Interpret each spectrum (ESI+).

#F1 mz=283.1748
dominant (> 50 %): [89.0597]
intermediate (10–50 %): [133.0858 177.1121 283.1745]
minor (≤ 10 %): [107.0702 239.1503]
[M+H]+, C12H26O7, OCCOCCOCCOCCOCCOCCO, Hexaethylene glycol [level 2] Stereochemistry is not determined. (Organooxygen compounds). tR 175 s.
Peaks:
- m/z 89.0597 C4H9O2+
- m/z 133.0858 C6H13O3+
- m/z 177.1121 C8H17O4+
- m/z 283.1745 C12H27O7+ precursor

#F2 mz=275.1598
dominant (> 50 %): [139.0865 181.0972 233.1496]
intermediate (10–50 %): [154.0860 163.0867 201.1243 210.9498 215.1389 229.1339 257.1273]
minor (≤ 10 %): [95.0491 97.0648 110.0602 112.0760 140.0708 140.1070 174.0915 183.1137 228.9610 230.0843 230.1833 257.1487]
The ion is C12H23N2O5+. tR 180 s.
Peaks:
- m/z 95.0491 C6H7O+
- m/z 97.0648 C6H9O+
- m/z 110.0602 C6H8NO+
- m/z 112.0760 C6H10NO+
- m/z 139.0865 C7H11N2O+
- m/z 140.0708 C7H10NO2+
- m/z 140.1070 C8H14NO+
- m/z 154.0860 C8H12NO2+
- m/z 163.0867 C9H11N2O+
- m/z 174.0915 C11H12NO+
- m/z 181.0972 C9H13N2O2+
- m/z 183.1137 C9H15N2O2+
- m/z 201.1243 C9H17N2O3+
- m/z 215.1389 C10H19N2O3+
- m/z 233.1496 C10H21N2O4+
- m/z 257.1487 C12H21N2O4+

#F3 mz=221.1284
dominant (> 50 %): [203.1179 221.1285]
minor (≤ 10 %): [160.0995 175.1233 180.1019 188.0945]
C12H17N2O2+; most likely C12H16N2O2 as [M+H]+. No structure assigned. tR 181 s.
Peaks:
- m/z 175.1233 C11H15N2+
- m/z 203.1179 C12H15N2O+
- m/z 221.1285 C12H17N2O2+ precursor

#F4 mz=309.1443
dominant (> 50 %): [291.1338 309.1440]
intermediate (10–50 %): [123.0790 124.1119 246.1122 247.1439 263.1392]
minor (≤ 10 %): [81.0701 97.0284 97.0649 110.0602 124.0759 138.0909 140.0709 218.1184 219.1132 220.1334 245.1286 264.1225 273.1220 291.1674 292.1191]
The ion is C15H21N2O5+. tR 181 s.
Peaks:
- m/z 81.0701 C6H9+
- m/z 97.0284 C5H5O2+
- m/z 97.0649 C6H9O+
- m/z 110.0602 C6H8NO+
- m/z 124.0759 C7H10NO+
- m/z 124.1119 C8H14N+
- m/z 138.0909 C8H12NO+
- m/z 140.0709 C7H10NO2+
- m/z 218.1184 C13H16NO2+
- m/z 219.1132 C12H15N2O2+
- m/z 220.1334 C13H18NO2+
- m/z 245.1286 C14H17N2O2+
- m/z 246.1122 C14H16NO3+
- m/z 247.1439 C14H19N2O2+
- m/z 263.1392 C14H19N2O3+
- m/z 264.1225 C14H18NO4+
- m/z 291.1338 C15H19N2O4+
- m/z 309.1440 C15H21N2O5+ precursor

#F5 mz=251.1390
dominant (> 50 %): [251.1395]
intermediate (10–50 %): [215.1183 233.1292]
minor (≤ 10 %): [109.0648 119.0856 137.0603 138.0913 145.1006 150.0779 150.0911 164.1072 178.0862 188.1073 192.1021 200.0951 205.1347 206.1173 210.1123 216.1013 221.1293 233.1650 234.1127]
The ion is C13H19N2O3+. tR 185 s.
Peaks:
- m/z 109.0648 C7H9O+
- m/z 119.0856 C9H11+
- m/z 137.0603 C8H9O2+
- m/z 138.0913 C8H12NO+
- m/z 145.1006 C11H13+
- m/z 150.0911 C9H12NO+
- m/z 164.1072 C10H14NO+
- m/z 178.0862 C10H12NO2+
- m/z 188.1073 C12H14NO+
- m/z 192.1021 C11H14NO2+
- m/z 206.1173 C12H16NO2+
- m/z 210.1123 C11H16NO3+
- m/z 215.1183 C13H15N2O+
- m/z 216.1013 C13H14NO2+
- m/z 221.1293 C12H17N2O2+
- m/z 233.1292 C13H17N2O2+
- m/z 234.1127 C13H16NO3+
- m/z 251.1395 C13H19N2O3+ precursor

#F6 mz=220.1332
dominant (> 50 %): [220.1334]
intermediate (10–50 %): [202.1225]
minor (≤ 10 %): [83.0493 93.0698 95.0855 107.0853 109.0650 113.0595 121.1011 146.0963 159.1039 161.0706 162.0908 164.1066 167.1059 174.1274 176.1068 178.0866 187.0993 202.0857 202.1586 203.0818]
C13H18NO2+; most likely C13H17NO2 as [M+H]+. No structure assigned. tR 186 s.
Peaks:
- m/z 93.0698 C7H9+
- m/z 95.0855 C7H11+
- m/z 109.0650 C7H9O+
- m/z 113.0595 C6H9O2+
- m/z 121.1011 C9H13+
- m/z 146.0963 C10H12N+
- m/z 162.0908 C10H12NO+
- m/z 174.1274 C12H16N+
- m/z 176.1068 C11H14NO+
- m/z 202.1225 C13H16NO+
- m/z 220.1334 C13H18NO2+ precursor

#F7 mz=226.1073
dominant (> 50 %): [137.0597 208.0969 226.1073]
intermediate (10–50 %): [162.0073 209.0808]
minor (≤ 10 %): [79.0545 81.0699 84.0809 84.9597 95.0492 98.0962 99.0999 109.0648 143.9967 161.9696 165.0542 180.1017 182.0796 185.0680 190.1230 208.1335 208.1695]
C11H16NO4+; most likely C11H15NO4 as [M+H]+. No structure assigned. tR 187 s.
Peaks:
- m/z 81.0699 C6H9+
- m/z 84.0809 C5H10N+
- m/z 98.0962 C6H12N+
- m/z 109.0648 C7H9O+
- m/z 137.0597 C8H9O2+
- m/z 180.1017 C10H14NO2+
- m/z 208.0969 C11H14NO3+
- m/z 209.0808 C11H13O4+
- m/z 226.1073 C11H16NO4+ precursor

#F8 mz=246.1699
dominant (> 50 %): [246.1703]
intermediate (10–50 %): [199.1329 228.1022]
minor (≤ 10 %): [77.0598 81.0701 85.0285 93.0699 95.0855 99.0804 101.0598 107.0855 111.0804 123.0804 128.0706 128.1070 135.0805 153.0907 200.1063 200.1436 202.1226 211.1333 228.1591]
The ion is C12H24NO4+. tR 188 s.
Peaks:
- m/z 77.0598 C3H9O2+
- m/z 81.0701 C6H9+
- m/z 85.0285 C4H5O2+
- m/z 93.0699 C7H9+
- m/z 95.0855 C7H11+
- m/z 99.0804 C6H11O+
- m/z 101.0598 C5H9O2+
- m/z 107.0855 C8H11+
- m/z 111.0804 C7H11O+
- m/z 123.0804 C8H11O+
- m/z 128.0706 C6H10NO2+
- m/z 128.1070 C7H14NO+
- m/z 135.0805 C9H11O+
- m/z 153.0907 C9H13O2+
- m/z 199.1329 C11H19O3+
- m/z 211.1333 C12H19O3+
- m/z 228.1591 C12H22NO3+
- m/z 246.1703 C12H24NO4+ precursor

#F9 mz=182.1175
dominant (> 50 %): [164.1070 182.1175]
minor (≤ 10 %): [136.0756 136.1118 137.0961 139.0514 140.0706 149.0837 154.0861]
The ion is C10H16NO2+. tR 188 s.
Peaks:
- m/z 164.1070 C10H14NO+
- m/z 182.1175 C10H16NO2+ precursor

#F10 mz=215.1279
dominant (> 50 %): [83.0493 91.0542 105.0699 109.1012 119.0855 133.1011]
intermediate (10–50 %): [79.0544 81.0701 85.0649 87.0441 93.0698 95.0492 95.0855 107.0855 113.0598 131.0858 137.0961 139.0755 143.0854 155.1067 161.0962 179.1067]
C11H19O4+; most likely C11H18O4 as [M+H]+. No structure assigned. tR 189 s.
Peaks:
- m/z 79.0544 C6H7+
- m/z 81.0701 C6H9+
- m/z 83.0493 C5H7O+
- m/z 85.0649 C5H9O+
- m/z 87.0441 C4H7O2+
- m/z 91.0542 C7H7+
- m/z 93.0698 C7H9+
- m/z 95.0492 C6H7O+
- m/z 95.0855 C7H11+
- m/z 105.0699 C8H9+
- m/z 107.0855 C8H11+
- m/z 109.1012 C8H13+
- m/z 113.0598 C6H9O2+
- m/z 119.0855 C9H11+
- m/z 131.0858 C10H11+
- m/z 133.1011 C10H13+
- m/z 137.0961 C9H13O+
- m/z 139.0755 C8H11O2+
- m/z 143.0854 C11H11+
- m/z 155.1067 C9H15O2+
- m/z 161.0962 C11H13O+
- m/z 179.1067 C11H15O2+

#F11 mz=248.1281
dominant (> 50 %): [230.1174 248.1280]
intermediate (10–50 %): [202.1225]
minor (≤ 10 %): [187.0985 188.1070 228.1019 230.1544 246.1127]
C14H18NO3+; most likely C14H17NO3 as [M+H]+. No structure assigned. tR 193 s.
Peaks:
- m/z 188.1070 C12H14NO+
- m/z 202.1225 C13H16NO+
- m/z 230.1174 C14H16NO2+
- m/z 248.1280 C14H18NO3+ precursor

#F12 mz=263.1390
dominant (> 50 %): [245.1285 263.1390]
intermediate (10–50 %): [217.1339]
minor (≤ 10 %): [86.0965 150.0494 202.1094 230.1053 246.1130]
C14H19N2O3+; most likely C14H18N2O3 as [M+H]+. No structure assigned. tR 194 s.
Peaks:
- m/z 86.0965 C5H12N+
- m/z 217.1339 C13H17N2O+
- m/z 245.1285 C14H17N2O2+
- m/z 263.1390 C14H19N2O3+ precursor

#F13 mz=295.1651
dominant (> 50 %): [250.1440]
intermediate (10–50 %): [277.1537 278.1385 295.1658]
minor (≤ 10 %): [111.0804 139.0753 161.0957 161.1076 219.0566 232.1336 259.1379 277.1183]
The ion is C15H23N2O4+. tR 194 s.
Peaks:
- m/z 250.1440 C14H20NO3+
- m/z 278.1385 C15H20NO4+
- m/z 295.1658 C15H23N2O4+ precursor

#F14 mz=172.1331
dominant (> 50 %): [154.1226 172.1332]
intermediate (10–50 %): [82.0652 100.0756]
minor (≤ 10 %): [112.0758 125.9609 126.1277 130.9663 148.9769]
C9H18NO2+; most likely C9H17NO2 as [M+H]+. No structure assigned. tR 194 s.
Peaks:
- m/z 82.0652 C5H8N+
- m/z 100.0756 C5H10NO+
- m/z 154.1226 C9H16NO+
- m/z 172.1332 C9H18NO2+ precursor

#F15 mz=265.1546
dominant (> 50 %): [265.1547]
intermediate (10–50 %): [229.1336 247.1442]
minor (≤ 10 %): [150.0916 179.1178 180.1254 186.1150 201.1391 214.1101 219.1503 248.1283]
The ion is C14H21N2O3+. tR 197 s.
Peaks:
- m/z 179.1178 C10H15N2O+
- m/z 201.1391 C13H17N2+
- m/z 229.1336 C14H17N2O+
- m/z 247.1442 C14H19N2O2+
- m/z 265.1547 C14H21N2O3+ precursor

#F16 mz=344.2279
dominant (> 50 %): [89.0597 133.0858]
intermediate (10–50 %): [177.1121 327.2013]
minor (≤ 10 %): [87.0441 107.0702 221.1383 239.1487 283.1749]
[M+NH4]+ of C14H30O8: heptaethylene glycol, OCCOCCOCCOCCOCCOCCOCCO. Class: Organooxygen compounds. tR 198 s.
Possible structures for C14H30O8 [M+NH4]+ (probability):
- 96% heptaethylene glycol, OCCOCCOCCOCCOCCOCCOCCO
- 4% not listed
Peaks:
- m/z 89.0597 C4H9O2+
- m/z 133.0858 C6H13O3+
- m/z 177.1121 C8H17O4+
- m/z 327.2013 C14H31O8+

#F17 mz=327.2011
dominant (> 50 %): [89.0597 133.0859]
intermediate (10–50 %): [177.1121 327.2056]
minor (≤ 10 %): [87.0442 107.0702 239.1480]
[M+H]+ of C14H30O8: heptaethylene glycol, OCCOCCOCCOCCOCCOCCOCCO. Class: Organooxygen compounds. tR 198 s.
Possible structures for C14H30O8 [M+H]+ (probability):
- 98% heptaethylene glycol, OCCOCCOCCOCCOCCOCCOCCO
- 2% not listed
Peaks:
- m/z 89.0597 C4H9O2+
- m/z 133.0859 C6H13O3+
- m/z 177.1121 C8H17O4+

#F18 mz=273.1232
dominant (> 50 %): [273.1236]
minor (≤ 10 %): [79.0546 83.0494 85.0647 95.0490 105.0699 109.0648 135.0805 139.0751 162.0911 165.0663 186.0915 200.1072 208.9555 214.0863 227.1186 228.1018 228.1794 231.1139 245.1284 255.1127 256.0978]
The ion is C15H17N2O3+. tR 200 s.
Peaks:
- m/z 79.0546 C6H7+
- m/z 83.0494 C5H7O+
- m/z 85.0647 C5H9O+
- m/z 95.0490 C6H7O+
- m/z 105.0699 C8H9+
- m/z 109.0648 C7H9O+
- m/z 135.0805 C9H11O+
- m/z 139.0751 C8H11O2+
- m/z 162.0911 C10H12NO+
- m/z 165.0663 C8H9N2O2+
- m/z 186.0915 C12H12NO+
- m/z 200.1072 C13H14NO+
- m/z 214.0863 C13H12NO2+
- m/z 227.1186 C14H15N2O+
- m/z 228.1018 C14H14NO2+
- m/z 245.1284 C14H17N2O2+
- m/z 255.1127 C15H15N2O2+
- m/z 256.0978 C15H14NO3+
- m/z 273.1236 C15H17N2O3+ precursor

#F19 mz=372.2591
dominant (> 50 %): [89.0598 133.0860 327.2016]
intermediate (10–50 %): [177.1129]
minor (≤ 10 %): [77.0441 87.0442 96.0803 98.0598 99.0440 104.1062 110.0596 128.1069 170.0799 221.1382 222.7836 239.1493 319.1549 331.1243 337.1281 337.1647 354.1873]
C16H38NO8+; most likely C16H34O8 as [M+NH4]+. No structure assigned. tR 200 s.
Possible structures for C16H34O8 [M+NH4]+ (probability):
- 20% CCOCCOCCOCCOCCOCCOCCOCCO
- 80% not listed
Peaks:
- m/z 87.0442 C4H7O2+
- m/z 89.0598 C4H9O2+
- m/z 133.0860 C6H13O3+
- m/z 177.1129 C8H17O4+
- m/z 239.1493 C10H23O6+
- m/z 327.2016 C14H31O8+

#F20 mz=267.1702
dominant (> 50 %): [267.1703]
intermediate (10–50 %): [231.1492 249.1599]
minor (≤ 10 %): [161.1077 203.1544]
C14H23N2O3+; most likely C14H22N2O3 as [M+H]+. No structure assigned. tR 202 s.
Peaks:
- m/z 203.1544 C13H19N2+
- m/z 231.1492 C14H19N2O+
- m/z 249.1599 C14H21N2O2+
- m/z 267.1703 C14H23N2O3+ precursor

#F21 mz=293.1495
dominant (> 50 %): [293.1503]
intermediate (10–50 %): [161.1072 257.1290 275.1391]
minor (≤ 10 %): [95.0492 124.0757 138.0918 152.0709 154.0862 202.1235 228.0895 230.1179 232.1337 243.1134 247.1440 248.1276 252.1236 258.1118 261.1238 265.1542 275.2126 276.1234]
Tentative composition C15H21N2O4+. tR 203 s.
Possible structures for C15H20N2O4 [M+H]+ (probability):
- 19% Epiderstatin, CC1CC(C)C(O)=NC1=CC(=O)CC1CC(=O)N=C(O)C1
- 7% Bripiodionen, CC(C)C1OC(=C2C(=O)C(CC(N)=O)N=C2O)C=CC1C
- 74% not listed
Peaks:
- m/z 95.0492 C6H7O+
- m/z 124.0757 C7H10NO+
- m/z 138.0918 C8H12NO+
- m/z 152.0709 C8H10NO2+
- m/z 154.0862 C8H12NO2+
- m/z 161.1072 C10H13N2+
- m/z 202.1235 C13H16NO+
- m/z 228.0895 C13H12N2O2+•
- m/z 230.1179 C14H16NO2+
- m/z 232.1337 C14H18NO2+
- m/z 243.1134 C14H15N2O2+
- m/z 247.1440 C14H19N2O2+
- m/z 248.1276 C14H18NO3+
- m/z 252.1236 C13H18NO4+
- m/z 257.1290 C15H17N2O2+
- m/z 258.1118 C15H16NO3+
- m/z 261.1238 C14H17N2O3+
- m/z 265.1542 C14H21N2O3+
- m/z 275.1391 C15H19N2O3+
- m/z 276.1234 C15H18NO4+
- m/z 293.1503 C15H21N2O4+ precursor

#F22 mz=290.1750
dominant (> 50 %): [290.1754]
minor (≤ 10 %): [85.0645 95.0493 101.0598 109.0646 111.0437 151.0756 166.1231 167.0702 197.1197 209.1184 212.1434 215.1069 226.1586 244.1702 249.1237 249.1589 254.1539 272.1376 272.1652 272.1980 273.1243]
The ion is C17H24NO3+. tR 203 s.
Peaks:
- m/z 85.0645 C5H9O+
- m/z 95.0493 C6H7O+
- m/z 101.0598 C5H9O2+
- m/z 109.0646 C7H9O+
- m/z 111.0437 C6H7O2+
- m/z 151.0756 C9H11O2+
- m/z 166.1231 C10H16NO+
- m/z 167.0702 C9H11O3+
- m/z 197.1197 C14H15N+•
- m/z 212.1434 C15H18N+
- m/z 215.1069 C14H15O2+
- m/z 226.1586 C16H20N+
- m/z 244.1702 C16H22NO+
- m/z 254.1539 C17H20NO+
- m/z 272.1652 C17H22NO2+
- m/z 290.1754 C17H24NO3+ precursor

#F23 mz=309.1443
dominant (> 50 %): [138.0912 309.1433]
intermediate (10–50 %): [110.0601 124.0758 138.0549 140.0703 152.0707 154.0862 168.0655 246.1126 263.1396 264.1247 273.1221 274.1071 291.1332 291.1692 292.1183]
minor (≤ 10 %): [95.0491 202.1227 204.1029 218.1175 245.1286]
The ion is C15H21N2O5+. tR 205 s.
Peaks:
- m/z 95.0491 C6H7O+
- m/z 110.0601 C6H8NO+
- m/z 124.0758 C7H10NO+
- m/z 138.0549 C7H8NO2+
- m/z 138.0912 C8H12NO+
- m/z 140.0703 C7H10NO2+
- m/z 152.0707 C8H10NO2+
- m/z 154.0862 C8H12NO2+
- m/z 168.0655 C8H10NO3+
- m/z 202.1227 C13H16NO+
- m/z 204.1029 C12H14NO2+
- m/z 218.1175 C13H16NO2+
- m/z 245.1286 C14H17N2O2+
- m/z 246.1126 C14H16NO3+
- m/z 263.1396 C14H19N2O3+
- m/z 274.1071 C15H16NO4+
- m/z 291.1332 C15H19N2O4+
- m/z 292.1183 C15H18NO5+
- m/z 309.1433 C15H21N2O5+ precursor

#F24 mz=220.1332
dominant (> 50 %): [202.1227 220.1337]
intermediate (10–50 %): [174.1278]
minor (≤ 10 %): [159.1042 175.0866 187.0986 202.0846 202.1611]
C13H18NO2+; most likely C13H17NO2 as [M+H]+. No structure assigned. tR 206 s.
Peaks:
- m/z 174.1278 C12H16N+
- m/z 202.1227 C13H16NO+
- m/z 220.1337 C13H18NO2+ precursor

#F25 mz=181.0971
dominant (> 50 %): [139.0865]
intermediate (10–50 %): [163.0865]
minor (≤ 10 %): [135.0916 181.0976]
The ion is C9H13N2O2+. tR 212 s.
Peaks:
- m/z 139.0865 C7H11N2O+
- m/z 163.0865 C9H11N2O+
- m/z 181.0976 C9H13N2O2+ precursor

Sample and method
Source given for the study: environmental samples
Mass spectrometer: Q Exactive
Preparation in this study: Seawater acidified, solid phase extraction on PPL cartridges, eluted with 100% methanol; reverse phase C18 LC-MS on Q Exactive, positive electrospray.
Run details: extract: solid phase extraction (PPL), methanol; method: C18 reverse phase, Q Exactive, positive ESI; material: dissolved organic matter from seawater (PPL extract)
Data set: Lab ETNP 2017 and 2018
Tags: DOM, marine metabolomes
